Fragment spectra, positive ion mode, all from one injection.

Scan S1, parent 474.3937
(109.1004 : 108) <C8H13+>,(125.0968 : 232) <C8H13O+>,(133.1030 : 106),(149.1321 : 91),(161.1330 : 115),(191.1821 : 125),(203.1816 : 105),(205.1944 : 140) <C15H25+>,(423.3618 : 129),(439.3599 : 280) <C30H47O2+ (H2O + NH3 lost)>,(439.3981 : 128),(457.3709 : 999) <C30H49O3+ (NH3 lost)>,(458.3733 : 209),(474.3977 : 105) <precursor>
-> Ion formula C30H52NO3+; adduct and structure open. Estimated probability 1.00. Retention 13.6 min.

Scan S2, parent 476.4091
(109.1014 : 113) <C8H13+>,(135.1175 : 123),(147.1171 : 93),(149.1326 : 137),(161.1331 : 134),(175.1490 : 96),(191.1799 : 254) <C14H23+>,(203.1807 : 142) <C15H23+>,(229.1965 : 108) <C17H25+>,(241.1956 : 99) <C18H25+>,(430.3708 : 146) <C28H48NO2+ (C2H6O lost)>,(441.3745 : 999) <C30H49O2+ (H2O + NH3 lost)>,(442.3799 : 199),(459.3840 : 214) <C30H51O3+ (NH3 lost)>
-> Ion formula C30H54NO3+; adduct and structure open. Estimated probability 1.00. Retention 13.0 min.

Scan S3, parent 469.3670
(123.1174 : 181),(133.1020 : 214),(135.1177 : 291),(147.1183 : 86),(149.1341 : 108),(173.1333 : 97) <C13H17+>,(175.1496 : 106),(187.1497 : 111) <C14H19+>,(311.2394 : 129) <C22H31O+>,(329.2497 : 999) <C22H33O2+>,(330.2519 : 143),(451.3596 : 476) <C31H47O2+ (H2O lost)>,(452.3648 : 106),(469.3702 : 738) <precursor>
-> Ion formula C31H49O3+; adduct and structure open. Estimated probability 1.00. Retention 13.3 min.

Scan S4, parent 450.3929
(109.1030 : 25),(155.0688 : 33),(159.1161 : 35),(167.0730 : 61),(189.1279 : 33) <C13H17O+>,(369.3541 : 99) <C27H45+ (CH7NO3 lost)>,(379.3403 : 173),(380.3517 : 50),(397.3499 : 999) <C28H45O+ (2 H2O + NH3 lost)>,(398.3535 : 212),(415.3605 : 993) <C28H47O2+ (H2O + NH3 lost)>,(416.3639 : 220),(433.3696 : 198) <C28H49O3+ (NH3 lost)>,(450.3977 : 114) <precursor>
-> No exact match. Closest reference: cholestan-6-oxo-3,5-diol (LMST01010126), CC(C)CCCC(C)C1CCC2C3CC(=O)C4(O)CC(O)CCC4(C)C3CCC12C ([M+NH4]+ 436.3785), shifted by +14.0157 (+CH2). 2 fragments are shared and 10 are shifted. So [M+NH4]+ of C28H48O3. The link is tentative. Retention 13.6 min.

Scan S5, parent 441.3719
(135.1180 : 42),(191.1809 : 50) <C14H23+>,(203.1797 : 45) <C15H23+>,(227.1798 : 59) <C17H23+>,(229.1957 : 65) <C17H25+>,(235.1707 : 76) <C15H23O2+>,(241.1963 : 56) <C18H25+>,(247.2054 : 52) <C17H27O+>,(259.2076 : 60) <C18H27O+>,(297.2589 : 65) <C22H33+>,(381.3170 : 66) <C27H41O+ (C3H8O lost)>,(423.3642 : 203) <C30H47O+ (H2O lost)>,(424.3675 : 51),(441.3751 : 999) <precursor>
-> Ion formula C30H49O2+; adduct and structure open. Estimated probability 0.97. Possibly an in-source product of S2. Retention 13.0 min.

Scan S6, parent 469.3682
(119.0867 : 137) <C9H11+>,(123.1178 : 155),(135.1167 : 196),(145.1039 : 146),(149.1313 : 178),(163.1471 : 150),(177.1294 : 148),(187.1490 : 139) <C14H19+>,(189.1607 : 158),(237.1825 : 143) <C15H25O2+>,(329.2531 : 910),(451.3612 : 999) <C31H47O2+ (H2O lost)>,(452.3643 : 191),(453.3347 : 154) <C30H45O3+ (CH4 lost)>
-> Ion formula C31H49O3+; adduct and structure open. Estimated probability 0.92. Retention 12.9 min.

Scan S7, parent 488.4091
(149.1332 : 61),(191.1816 : 125),(203.1815 : 60),(205.1946 : 54) <C15H25+>,(217.1956 : 52) <C16H25+>,(247.2080 : 62) <C17H27O+>,(325.2912 : 58) <C24H37+>,(329.2473 : 185) <C22H33O2+>,(369.3151 : 69) <C26H41O+>,(453.3746 : 999) <C31H49O2+ (H2O + NH3 lost)>,(454.3784 : 189),(470.4037 : 53) <C31H52NO2+ (H2O lost)>,(471.3848 : 210) <C31H51O3+ (NH3 lost)>,(488.4120 : 354) <precursor>
-> Likely formula C31H50O3 ([M+NH4]+, ion C31H54NO3+). Estimated probability 0.95. Retention 13.5 min.

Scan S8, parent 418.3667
(149.1324 : 72),(161.1327 : 113),(163.1490 : 66),(175.1467 : 84),(177.1690 : 47),(179.1464 : 71),(191.1816 : 218),(203.1788 : 81) <C15H23+>,(205.1987 : 104),(217.1965 : 46) <C16H25+>,(365.3251 : 130),(383.3316 : 999) <C27H43O+ (H2O + NH3 lost)>,(384.3405 : 217),(401.3457 : 84)
-> Likely formula C27H44O2 ([M+NH4]+, ion C27H48NO2+). Estimated probability 0.96. Retention 12.9 min.

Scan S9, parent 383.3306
(119.0865 : 98) <C9H11+>,(121.1013 : 112),(135.1174 : 116),(147.1167 : 117),(149.1332 : 190),(161.1337 : 405),(163.1493 : 178),(175.1495 : 157),(191.1804 : 317) <C14H23+>,(203.1802 : 283) <C15H23+>,(205.1966 : 213) <C15H25+>,(217.1963 : 110) <C16H25+>,(365.3230 : 293) <C27H41+ (H2O lost)>,(383.3326 : 999) <precursor>
-> Ion formula C27H43O+; adduct and structure open. Estimated probability 0.99. Retention 12.9 min.

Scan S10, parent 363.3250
(81.0712 : 321) <C6H9+>,(95.0860 : 561) <C7H11+>,(109.1026 : 489) <C8H13+>,(121.1023 : 228),(123.1171 : 504),(135.1168 : 208),(137.1325 : 263) <C10H17+>,(149.0254 : 256),(149.1334 : 226),(151.1481 : 333) <C11H19+>,(163.1499 : 194),(191.1826 : 190),(303.3067 : 343) <C22H39+ (C2H4O2 lost)>,(363.3273 : 999) <precursor>
-> Ion formula C24H43O2+; adduct and structure open. Estimated probability 1.00. Retention 13.3 min.

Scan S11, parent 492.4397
(127.1131 : 52) <C8H15O+>,(229.1963 : 117) <C17H25+>,(230.1982 : 32),(241.1961 : 40),(245.1922 : 41) <C17H25O+>,(247.2075 : 551) <C17H27O+>,(248.2113 : 64),(259.2071 : 213) <C18H27O+>,(301.2538 : 32),(425.3798 : 585) <C30H49O+ (CH9NO2 lost)>,(426.3833 : 130),(440.3987 : 49),(443.3918 : 999) <C30H51O2+ (CH7NO lost)>,(444.3932 : 204)
-> Likely formula C31H54O3 ([M+NH4]+, ion C31H58NO3+). Estimated probability 0.97. Retention 13.1 min.

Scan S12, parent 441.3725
(109.1018 : 72) <C8H13+>,(121.1025 : 50),(123.1168 : 51),(135.1189 : 47),(203.1816 : 56),(215.1807 : 77) <C16H23+>,(229.1970 : 67) <C17H25+>,(247.2075 : 79) <C17H27O+>,(259.2094 : 68),(260.2115 : 47),(422.3701 : 49),(422.3828 : 45),(423.3633 : 212) <C30H47O+ (H2O lost)>,(441.3757 : 999) <precursor>
-> Ion formula C30H49O2+; adduct and structure open. Estimated probability 1.00. Retention 13.6 min.
Chance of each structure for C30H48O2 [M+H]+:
- Soyaspongenol C, CC1(C)C=CC2(C)CCC3(C)C(=CCC4C5(C)CCC(O)C(C)(CO)C5CCC43C)C2C1, p=0.15
- something else, p=0.85

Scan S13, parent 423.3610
(95.0853 : 85) <C7H11+>,(109.1010 : 166) <C8H13+>,(123.1169 : 227),(179.1801 : 126) <C13H23+>,(203.1819 : 82),(231.1753 : 101) <C16H23O+>,(245.1915 : 999) <C17H25O+>,(246.1925 : 140),(257.1918 : 584) <C18H25O+>,(271.2076 : 165) <C19H27O+>,(285.2227 : 102) <C20H29O+>,(299.2391 : 108) <C21H31O+>,(341.2867 : 89) <C24H37O+ (C6H10 lost)>,(423.3639 : 918) <precursor>
-> Ion formula C30H47O+; adduct and structure open. Estimated probability 1.00. Retention 13.3 min.

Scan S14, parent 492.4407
(109.1020 : 32),(127.1126 : 44) <C8H15O+>,(229.1964 : 118) <C17H25+>,(241.1962 : 39),(245.1927 : 36),(247.2074 : 518) <C17H27O+>,(248.2103 : 62),(259.2072 : 196) <C18H27O+>,(301.2526 : 41),(407.3708 : 28),(425.3802 : 624) <C30H49O+ (CH9NO2 lost)>,(426.3836 : 112),(443.3912 : 999) <C30H51O2+ (CH7NO lost)>,(444.3942 : 210)
-> Likely formula C31H54O3 ([M+NH4]+, ion C31H58NO3+). Estimated probability 0.97. Retention 13.2 min.

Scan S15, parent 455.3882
(109.1015 : 183) <C8H13+>,(151.1484 : 208) <C11H19+>,(215.1815 : 310) <C16H23+>,(229.1968 : 581) <C17H25+>,(241.1966 : 370) <C18H25+>,(245.1917 : 271) <C17H25O+>,(247.2071 : 613) <C17H27O+>,(259.2069 : 547) <C18H27O+>,(273.2228 : 173) <C19H29O+>,(313.2545 : 185) <C22H33O+>,(379.3374 : 487) <C28H43+ (C3H8O2 lost)>,(397.3489 : 999) <C28H45O+ (C3H6O lost)>,(398.3512 : 210),(455.3907 : 636) <precursor>
-> Ion formula C31H51O2+; adduct and structure open. Estimated probability 0.99. Retention 13.1 min.

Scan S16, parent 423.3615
(95.0865 : 93) <C7H11+>,(109.1019 : 187) <C8H13+>,(123.1180 : 328),(179.1799 : 109) <C13H23+>,(231.1759 : 181) <C16H23O+>,(245.1915 : 999) <C17H25O+>,(246.1949 : 109),(257.1919 : 717) <C18H25O+>,(258.1954 : 96),(271.2061 : 166) <C19H27O+>,(285.2228 : 101) <C20H29O+>,(299.2374 : 108) <C21H31O+>,(341.2844 : 114) <C24H37O+ (C6H10 lost)>,(423.3645 : 532) <precursor>
-> Ion formula C30H47O+; adduct and structure open. Estimated probability 1.00. Retention 13.4 min.

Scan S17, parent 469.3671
(109.1011 : 108) <C8H13+>,(121.1020 : 108),(123.1171 : 161),(133.1018 : 310),(135.1176 : 358),(149.1328 : 152),(173.1332 : 128) <C13H17+>,(311.2384 : 120) <C22H31O+>,(323.3330 : 123) <C22H43O+>,(329.2488 : 999) <C22H33O2+>,(330.2549 : 179),(451.3577 : 406) <C31H47O2+ (H2O lost)>,(452.3615 : 105),(469.3701 : 932) <precursor>
-> Ion formula C31H49O3+; adduct and structure open. Estimated probability 1.00. Retention 13.2 min.

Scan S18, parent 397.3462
(95.0858 : 210) <C7H11+>,(109.1018 : 288) <C8H13+>,(147.1184 : 192),(161.1334 : 196),(163.1492 : 265),(175.1486 : 292),(189.1651 : 526) <C14H21+>,(191.1796 : 589) <C14H23+>,(203.1819 : 198),(217.1967 : 216) <C16H25+>,(319.3031 : 189),(363.3309 : 200),(379.3345 : 573) <C28H43+ (H2O lost)>,(397.3472 : 999) <precursor>
-> Ion formula C28H45O+; adduct and structure open. Estimated probability 0.99. Retention 13.2 min.

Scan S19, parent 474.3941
(109.1018 : 274) <C8H13+>,(125.0969 : 780) <C8H13O+>,(127.1123 : 206) <C8H15O+>,(133.1018 : 174),(135.1181 : 155),(149.1335 : 189),(161.1334 : 209),(201.1652 : 161) <C15H21+>,(203.1808 : 337) <C15H23+>,(219.1758 : 342) <C15H23O+>,(423.3654 : 367),(439.3602 : 666) <C30H47O2+ (H2O + NH3 lost)>,(457.3705 : 999) <C30H49O3+ (NH3 lost)>,(458.3730 : 204)
-> Likely formula C30H48O3 ([M+NH4]+, ion C30H52NO3+). Estimated probability 0.94. Retention 13.5 min.

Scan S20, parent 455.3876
(109.1017 : 225) <C8H13+>,(123.1172 : 222),(215.1808 : 350) <C16H23+>,(227.1806 : 197) <C17H23+>,(229.1961 : 499) <C17H25+>,(241.1959 : 370) <C18H25+>,(245.1910 : 213) <C17H25O+>,(247.2072 : 453) <C17H27O+>,(259.2068 : 482) <C18H27O+>,(313.2531 : 205) <C22H33O+>,(379.3383 : 461) <C28H43+ (C3H8O2 lost)>,(397.3487 : 749) <C28H45O+ (C3H6O lost)>,(437.3805 : 213) <C31H49O+ (H2O lost)>,(455.3902 : 999) <precursor>
-> Ion formula C31H51O2+; adduct and structure open. Estimated probability 0.99. Retention 13.0 min.

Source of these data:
Source given for the study: eudicotyledons
Mass spectrometer: Maxis II q-TOF
Preparation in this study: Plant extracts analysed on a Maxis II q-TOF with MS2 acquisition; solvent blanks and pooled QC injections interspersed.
Dataset: Various plant parts
Repository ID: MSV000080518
